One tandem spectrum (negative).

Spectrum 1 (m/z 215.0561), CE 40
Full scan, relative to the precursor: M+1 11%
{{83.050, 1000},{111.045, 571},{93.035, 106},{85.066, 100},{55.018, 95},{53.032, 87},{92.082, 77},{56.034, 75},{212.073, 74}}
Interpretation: C9H11O6-; most likely C9H12O6 as [M-H]-. No structure assigned. Eluted at 445 s.
Peak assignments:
- 55.018: C3H3O-
- 83.050: C5H7O-
- 85.066: C5H9O-
- 93.035: C6H5O-
- 111.045: C6H7O2-
Structure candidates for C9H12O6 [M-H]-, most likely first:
- CC(=O)OCCCC(=CC(=O)O)C(=O)O (in silico), p=0.09
- C=CCC1(O)C(=O)OC2C(O)COC21O, p=0.03
- something else, p=0.88

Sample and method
Sample origin: Canis lupus familiaris
Mass spectrometer: Thermo Q Exactive Orbitrap
Preparation in this study: Serum (100 µL) precipitated with 8:1:1 acetonitrile:methanol:acetone, dried, reconstituted in 0.1% formic acid; reversed-phase C18-PFP UHPLC, Q Exactive Orbitrap, positive and negative ESI separate injections.
Study design: Serum metabolomes of diabetic dogs were compared with breed-matched healthy control dogs to test whether they resemble human type 1 diabetes. Untargeted LC-MS was run in positive and negative ion modes.
Material: serum
Sample: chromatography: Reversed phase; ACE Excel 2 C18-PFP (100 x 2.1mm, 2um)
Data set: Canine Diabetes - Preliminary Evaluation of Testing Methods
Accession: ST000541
